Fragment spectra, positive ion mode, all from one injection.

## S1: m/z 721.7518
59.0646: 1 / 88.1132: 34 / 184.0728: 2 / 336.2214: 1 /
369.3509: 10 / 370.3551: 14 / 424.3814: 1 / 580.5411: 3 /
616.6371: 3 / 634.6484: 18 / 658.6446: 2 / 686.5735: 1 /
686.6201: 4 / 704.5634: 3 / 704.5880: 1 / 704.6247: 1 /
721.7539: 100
Unassigned. Eluted at 538 s.

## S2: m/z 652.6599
266.2843: 7 = C18H36N+ / 284.2946: 15 = C18H38NO+ / 302.3058: 5 = C18H40NO2+ / 368.3889: 11 = C24H50NO+ /
616.6384: 7 = C42H82NO+ / 634.6481: 100 = C42H84NO2+ / 652.6580: 84 = C42H86NO3+ precursor
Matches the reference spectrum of Cer 42:0;O2: C42H85NO3, ion [M+H]+. (ceramide). Eluted at 541 s.

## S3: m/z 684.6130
183.1748: 5 = C12H23O+ / 411.3476: 8 = C25H47O4+ / 439.3779: 74 = C27H51O4+ / 467.4088: 100 = C29H55O4+ /
495.4414: 9 = C31H59O4+ / 684.6121: 40 = C41H82NO6+ precursor
Level 3: TG 38:0 | C41H78O6 | [M+NH4]+. Sum composition; the individual chains are not resolved. Eluted at 541 s.

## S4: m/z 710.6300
183.1740: 3 / 411.3460: 91 = C25H47O4+ / 439.3783: 14 = C27H51O4+ / 465.3933: 8 = C29H53O4+ /
493.4239: 100 = C31H57O4+ / 521.4551: 95 = C33H61O4+ / 549.4863: 9 = C35H65O4+ / 693.6012: 4 /
710.6261: 72 = C43H84NO6+ precursor
Lipid: TG 40:1 (C43H80O6, [M+NH4]+). Eluted at 546 s.

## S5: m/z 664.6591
252.2690: 3 / 264.2689: 33 = C18H34N+ / 282.2795: 5 = C18H36NO+ / 369.3520: 19 /
384.3364: 3 / 628.6377: 9 = C43H82NO+ / 629.5300: 6 / 646.6500: 100 = C43H84NO2+ /
647.5555: 5 / 664.6515: 85
Cer 18:1;O2/25:0, C43H85NO3, [M+H]+; ceramide by its class-specific fragments. Eluted at 548 s.

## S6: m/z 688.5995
133.0873: 5 / 177.1141: 4 / 303.2333: 6 = C20H31O2+ / 319.2267: 8 /
320.2264: 6 / 367.3350: 3 / 369.3527: 100 = C27H45+ / 503.3056: 17 /
653.6127: 19 / 671.5762: 22 = C47H75O2+ / 671.6034: 3
CE 20:5, C47H74O2, [M+NH4]+; cholesteryl ester by its class-specific fragments. Double-bond position and branching are not determined. Eluted at 549 s.

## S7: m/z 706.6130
303.2307: 5 = C20H31O2+ / 367.3362: 7 = C27H43+ / 369.3513: 100 = C27H45+ / 671.5749: 37 = C47H75O2+ /
706.6088: 20 = C47H80NO3+ precursor
Lipid CE 20:4;O (C47H76O3, [M+NH4]+); chains and positions are not fixed. (p = 0.99). Eluted at 551 s.

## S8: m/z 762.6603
184.0733: 2 / 261.2219: 6 = C18H29O+ / 317.2481: 2 = C21H33O2+ / 439.3789: 2 /
463.3790: 29 = C29H51O4+ / 465.3947: 33 = C29H53O4+ / 467.4101: 54 = C29H55O4+ / 489.3941: 7 = C31H53O4+ /
491.4100: 3 = C31H55O4+ / 517.4257: 49 = C33H57O4+ / 519.4401: 6 = C33H59O4+ / 545.4570: 46 = C35H61O4+ /
573.4886: 8 = C37H65O4+ / 601.5195: 34 = C39H69O4+ / 727.6234: 7 = C47H83O5+ / 745.6348: 19 = C47H85O6+ /
762.6578: 100 = C47H88NO6+ precursor
[M+NH4]+ of TG 44:3, C47H84O6 (rule-based lipid annotation). Eluted at 558 s.

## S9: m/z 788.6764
184.0732: 9 / 185.0762: 1 / 261.2210: 2 = C18H29O+ / 489.3938: 15 = C31H53O4+ /
491.4087: 20 = C31H55O4+ / 493.4236: 22 = C31H57O4+ / 515.4091: 1 / 517.4243: 5 = C33H57O4+ /
519.4398: 4 = C33H59O4+ / 521.4573: 1 = C33H61O4+ / 547.4736: 1 / 571.4708: 9 = C37H63O4+ /
573.4902: 2 = C37H65O4+ / 599.5029: 24 = C39H67O4+ / 601.5176: 4 = C39H69O4+ / 753.6357: 3 = C49H85O5+ /
771.6486: 13 = C49H87O6+ / 788.6675: 100 = C49H90NO6+ precursor
triacylglycerol; TG 46:4; C49H86O6; [M+NH4]+. Eluted at 561 s.

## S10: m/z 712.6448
183.1745: 7 = C12H23O+ / 439.3764: 78 = C27H51O4+ / 467.4081: 49 = C29H55O4+ / 495.4387: 100 = C31H59O4+ /
523.4708: 7 = C33H63O4+ / 712.6411: 37 = C43H86NO6+ precursor
Level 3: TG 40:0 | C43H82O6 | [M+NH4]+. Sum composition; the individual chains are not resolved. Eluted at 564 s.

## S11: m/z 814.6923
184.0729: 5 / 197.0809: 2 = C10H13O4+ / 243.2100: 1 / 257.2112: 1 /
261.2211: 2 = C18H29O+ / 337.2735: 1 / 493.4243: 2 = C31H57O4+ / 515.4080: 2 = C33H55O4+ /
517.4254: 24 = C33H57O4+ / 519.4405: 31 = C33H59O4+ / 521.4545: 2 = C33H61O4+ / 573.4861: 1 = C37H65O4+ /
597.4868: 26 = C39H65O4+ / 599.5031: 4 = C39H67O4+ / 779.6498: 2 / 797.6627: 19 = C51H89O6+ /
814.6873: 100 = C51H92NO6+ precursor
triacylglycerol; TG 48:5; C51H88O6; [M+NH4]+. Eluted at 567 s.

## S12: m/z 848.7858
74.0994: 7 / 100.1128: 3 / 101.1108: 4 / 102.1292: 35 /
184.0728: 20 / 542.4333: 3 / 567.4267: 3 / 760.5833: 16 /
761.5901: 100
No confident match or formula. Eluted at 574 s.

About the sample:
Species: Homo sapiens
Material: postmortem serum
Clinical group: Sudden Infant Death Syndrome
Method: positive mode
Project: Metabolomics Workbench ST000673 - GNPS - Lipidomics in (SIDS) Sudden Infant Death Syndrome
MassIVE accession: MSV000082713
